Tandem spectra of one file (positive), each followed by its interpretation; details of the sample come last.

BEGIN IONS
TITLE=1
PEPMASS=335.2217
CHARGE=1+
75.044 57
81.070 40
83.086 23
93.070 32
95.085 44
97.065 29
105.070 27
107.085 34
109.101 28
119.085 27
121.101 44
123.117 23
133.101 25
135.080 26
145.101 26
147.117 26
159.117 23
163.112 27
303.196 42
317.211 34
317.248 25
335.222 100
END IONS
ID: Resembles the [M+H-2H2O]+ spectrum of FA 18:2;O3 (m/z 293.2111); the precursor differs by +C2H2O. (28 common, 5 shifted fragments) That gives C20H31O4+. Treat the relationship as a lead only. RT = 10.6 min.
Peaks:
81.070 C6H9+
83.086 C6H11+
93.070 C7H9+
95.085 C7H11+
97.065 C6H9O+
105.070 C8H9+
107.085 C8H11+
109.101 C8H13+
119.085 C9H11+
123.117 C9H15+
133.101 C10H13+
135.080 C9H11O+
145.101 C11H13+
147.117 C11H15+
159.117 C12H15+
163.112 C11H15O+
317.211 C20H29O3+ loss of H2O
335.222 C20H31O4+ (precursor)

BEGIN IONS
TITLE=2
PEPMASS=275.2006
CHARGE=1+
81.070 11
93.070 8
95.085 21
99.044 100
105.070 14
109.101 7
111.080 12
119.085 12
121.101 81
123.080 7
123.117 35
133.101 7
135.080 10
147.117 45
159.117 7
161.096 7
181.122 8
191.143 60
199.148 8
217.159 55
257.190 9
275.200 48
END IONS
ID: Composition C18H27O2+; not identified further. RT = 10.6 min.
Peaks:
81.070 C6H9+
93.070 C7H9+
95.085 C7H11+
99.044 C5H7O2+
105.070 C8H9+
109.101 C8H13+
111.080 C7H11O+
119.085 C9H11+
123.080 C8H11O+
123.117 C9H15+
133.101 C10H13+
135.080 C9H11O+
147.117 C11H15+
159.117 C12H15+
161.096 C11H13O+
181.122 C11H17O2+ loss of C7H10
191.143 C13H19O+ loss of C5H8O
199.148 C15H19+ loss of C3H8O2
217.159 C15H21O+ loss of C3H6O
257.190 C18H25O+ loss of H2O
275.200 C18H27O2+ (precursor)

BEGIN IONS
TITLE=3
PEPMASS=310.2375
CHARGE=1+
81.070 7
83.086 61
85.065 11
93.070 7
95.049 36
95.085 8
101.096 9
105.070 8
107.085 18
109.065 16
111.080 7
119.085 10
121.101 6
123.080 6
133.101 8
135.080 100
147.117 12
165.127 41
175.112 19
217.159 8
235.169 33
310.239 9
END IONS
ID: Ion C18H32NO3+, likely [M+NH4]+ of C18H28O3; structure open. RT = 10.6 min.
Peaks:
81.070 C6H9+
83.086 C6H11+
85.065 C5H9O+
93.070 C7H9+
95.049 C6H7O+
95.085 C7H11+
101.096 C6H13O+
105.070 C8H9+
107.085 C8H11+
109.065 C7H9O+
111.080 C7H11O+
119.085 C9H11+
123.080 C8H11O+
133.101 C10H13+
135.080 C9H11O+
147.117 C11H15+
165.127 C11H17O+
217.159 C15H21O+ loss of C3H11NO2
235.169 C15H23O2+ loss of C3H9NO
310.239 C18H32NO3+ (precursor)

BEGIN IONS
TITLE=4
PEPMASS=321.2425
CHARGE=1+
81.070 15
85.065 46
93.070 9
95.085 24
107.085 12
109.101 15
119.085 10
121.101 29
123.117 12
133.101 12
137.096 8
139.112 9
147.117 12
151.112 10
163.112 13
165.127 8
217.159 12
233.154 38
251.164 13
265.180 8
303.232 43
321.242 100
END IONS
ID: Composition C20H33O3+; not identified further. RT = 10.7 min.
Peaks:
81.070 C6H9+
85.065 C5H9O+
93.070 C7H9+
95.085 C7H11+
107.085 C8H11+
109.101 C8H13+
119.085 C9H11+
123.117 C9H15+
133.101 C10H13+
137.096 C9H13O+
139.112 C9H15O+
147.117 C11H15+
151.112 C10H15O+
163.112 C11H15O+
165.127 C11H17O+
217.159 C15H21O+
233.154 C15H21O2+ loss of C5H12O
251.164 C15H23O3+ loss of C5H10
265.180 C16H25O3+ loss of C4H8
303.232 C20H31O2+ loss of H2O
321.242 C20H33O3+ (precursor)

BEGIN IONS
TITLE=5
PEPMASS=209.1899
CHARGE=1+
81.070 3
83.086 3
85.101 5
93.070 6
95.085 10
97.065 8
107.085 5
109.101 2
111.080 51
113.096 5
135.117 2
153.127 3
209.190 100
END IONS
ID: Composition C14H25O+; not identified further. RT = 10.7 min.
Peaks:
81.070 C6H9+
83.086 C6H11+
85.101 C6H13+
93.070 C7H9+
95.085 C7H11+
97.065 C6H9O+
107.085 C8H11+
109.101 C8H13+
111.080 C7H11O+ loss of C7H14
113.096 C7H13O+ loss of C7H12
135.117 C10H15+ loss of C4H10O
153.127 C10H17O+ loss of C4H8
209.190 C14H25O+ (precursor)

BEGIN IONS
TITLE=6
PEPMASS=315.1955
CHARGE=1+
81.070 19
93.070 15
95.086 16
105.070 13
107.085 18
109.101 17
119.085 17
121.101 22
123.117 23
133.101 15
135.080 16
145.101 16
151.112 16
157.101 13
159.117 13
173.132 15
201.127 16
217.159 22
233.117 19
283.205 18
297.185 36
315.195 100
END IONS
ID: Composition C20H27O3+; not identified further. RT = 10.8 min.
Peaks:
81.070 C6H9+
93.070 C7H9+
95.086 C7H11+
105.070 C8H9+
107.085 C8H11+
109.101 C8H13+
119.085 C9H11+
123.117 C9H15+
133.101 C10H13+
135.080 C9H11O+
145.101 C11H13+
151.112 C10H15O+
157.101 C12H13+
159.117 C12H15+
173.132 C13H17+
201.127 C14H17O+
217.159 C15H21O+ loss of C5H6O2
233.117 C14H17O3+ loss of C6H10
297.185 C20H25O2+ loss of H2O
315.195 C20H27O3+ (precursor)

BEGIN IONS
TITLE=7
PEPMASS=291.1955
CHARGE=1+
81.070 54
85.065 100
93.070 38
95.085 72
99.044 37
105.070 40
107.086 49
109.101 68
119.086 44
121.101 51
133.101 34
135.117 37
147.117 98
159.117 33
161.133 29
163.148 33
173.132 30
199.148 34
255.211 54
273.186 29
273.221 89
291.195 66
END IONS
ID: Composition C18H27O3+; not identified further. RT = 10.8 min.
Peaks:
81.070 C6H9+
85.065 C5H9O+
93.070 C7H9+
95.085 C7H11+
99.044 C5H7O2+
105.070 C8H9+
107.086 C8H11+
109.101 C8H13+
119.086 C9H11+
133.101 C10H13+
135.117 C10H15+
147.117 C11H15+
159.117 C12H15+
161.133 C12H17+
163.148 C12H19+
173.132 C13H17+
199.148 C15H19+ loss of C3H8O3
273.186 C18H25O2+ loss of H2O
291.195 C18H27O3+ (precursor)

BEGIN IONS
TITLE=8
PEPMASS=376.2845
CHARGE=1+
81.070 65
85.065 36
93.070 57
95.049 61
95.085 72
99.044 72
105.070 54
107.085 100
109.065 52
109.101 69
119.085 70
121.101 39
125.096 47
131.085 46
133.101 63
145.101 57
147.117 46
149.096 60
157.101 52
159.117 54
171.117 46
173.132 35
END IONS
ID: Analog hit: 7-ethenyl-1,4a,7-trimethyl-3,4,4b,5,6,9,10,10a-octahydro-2H-phenanthrene-1-carboxylic acid | C=CC1(C)C=C2CCC3C(C)(C(=O)O)CCCC3(C)C2CC1 | [M+NH4]+ | delta +56.0262 | +C3H4O. (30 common, 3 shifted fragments) Likely C23H34O3, observed as [M+NH4]+. The link is tentative. RT = 10.8 min.
Peaks:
81.070 C6H9+
85.065 C5H9O+
93.070 C7H9+
95.049 C6H7O+
95.085 C7H11+
105.070 C8H9+
107.085 C8H11+
109.065 C7H9O+
109.101 C8H13+
119.085 C9H11+
125.096 C8H13O+
131.085 C10H11+
133.101 C10H13+
145.101 C11H13+
147.117 C11H15+
149.096 C10H13O+
157.101 C12H13+
159.117 C12H15+
171.117 C13H15+
173.132 C13H17+

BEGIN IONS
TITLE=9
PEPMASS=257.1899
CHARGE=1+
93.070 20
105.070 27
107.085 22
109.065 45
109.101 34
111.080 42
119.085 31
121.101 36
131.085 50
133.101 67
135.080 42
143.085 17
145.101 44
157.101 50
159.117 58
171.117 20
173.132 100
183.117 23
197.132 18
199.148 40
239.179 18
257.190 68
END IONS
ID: Composition C18H25O+; not identified further. RT = 10.9 min.
Peaks:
93.070 C7H9+
105.070 C8H9+
107.085 C8H11+
109.065 C7H9O+
109.101 C8H13+
111.080 C7H11O+
119.085 C9H11+
131.085 C10H11+
133.101 C10H13+
135.080 C9H11O+
143.085 C11H11+
145.101 C11H13+
157.101 C12H13+
159.117 C12H15+ loss of C6H10O
171.117 C13H15+ loss of C5H10O
173.132 C13H17+ loss of C5H8O
183.117 C14H15+ loss of C4H10O
197.132 C15H17+ loss of C3H8O
199.148 C15H19+ loss of C3H6O
239.179 C18H23+ loss of H2O
257.190 C18H25O+ (precursor)

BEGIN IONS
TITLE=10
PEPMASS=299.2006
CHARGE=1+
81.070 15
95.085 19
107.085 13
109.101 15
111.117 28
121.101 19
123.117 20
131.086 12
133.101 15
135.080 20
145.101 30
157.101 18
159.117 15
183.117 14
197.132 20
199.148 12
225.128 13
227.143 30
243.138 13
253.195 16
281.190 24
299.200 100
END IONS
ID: Composition C20H27O2+; not identified further. RT = 10.9 min.
Structure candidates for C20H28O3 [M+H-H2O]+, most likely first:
5,6-epoxyretinoate, CC(C=CC12OC1(C)CCCC2(C)C)=CC=CC(C)=CC(=O)O: 0.39
hydroxyretinoate, CC(C=CC1=C(C)C(O)CCC1(C)C)=CC=CC(C)=CC(=O)O: 0.21
CC(C=CC=C(C)C1C=C2C(C)(C)CCCC2(C)O1)=CC(=O)O: 0.15
18-hydroxyretinoate, CC(C=CC1=C(CO)CCCC1(C)C)=CC=CC(C)=CC(=O)O: 0.04
CC(C=CC1=C(C)CCCC1(C)C)=CC=CC(C)=CC(=O)OO: 0.04
other: 0.17
Peaks:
81.070 C6H9+
95.085 C7H11+
107.085 C8H11+
109.101 C8H13+
111.117 C8H15+
123.117 C9H15+
131.086 C10H11+
133.101 C10H13+
135.080 C9H11O+
145.101 C11H13+
157.101 C12H13+
159.117 C12H15+
183.117 C14H15+
197.132 C15H17+
199.148 C15H19+
225.128 C16H17O+ loss of C4H10O
227.143 C16H19O+ loss of C4H8O
243.138 C16H19O2+ loss of C4H8
253.195 C19H25+ loss of CH2O2
281.190 C20H25O+ loss of H2O
299.200 C20H27O2+ (precursor)

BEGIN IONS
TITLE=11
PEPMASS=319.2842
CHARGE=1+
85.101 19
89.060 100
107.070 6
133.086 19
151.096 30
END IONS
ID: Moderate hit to Triethylene Glycol Monododecyl Ether, CCCCCCCCCCCCOCCOCCOCCO; C18H38O4 as [M+H]+. The formula is firmer than the structure. Chain, branch and double-bond positions are not determined. RT = 10.9 min.
Peaks:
85.101 C6H13+
107.070 C4H11O3+
151.096 C6H15O4+

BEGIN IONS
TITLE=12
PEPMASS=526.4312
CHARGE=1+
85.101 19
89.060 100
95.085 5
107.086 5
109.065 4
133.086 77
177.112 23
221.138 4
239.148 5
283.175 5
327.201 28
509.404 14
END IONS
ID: Ion C27H60NO8+, likely [M+NH4]+ of C27H56O8; structure open. RT = 11.0 min.
Structure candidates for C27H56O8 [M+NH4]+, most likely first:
CCCCCCCCCCCCCOCCOCCOCCOCCOCCOCCOCCO: 0.19
CCCCCCCCCCCC(C)OCCOCCOCCOCCOCCOCCOCCO (in silico): 0.10
other: 0.71
Peaks:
85.101 C6H13+
95.085 C7H11+
107.086 C8H11+
109.065 C7H9O+
239.148 C10H23O6+
283.175 C12H27O7+
327.201 C14H31O8+
509.404 C27H57O8+ loss of NH3

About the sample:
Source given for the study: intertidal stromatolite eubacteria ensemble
Instrument: Q Exactive
Setting: stromatolite barrage pool
Material: pool water (dissolved organic matter)
Site: S10
Method: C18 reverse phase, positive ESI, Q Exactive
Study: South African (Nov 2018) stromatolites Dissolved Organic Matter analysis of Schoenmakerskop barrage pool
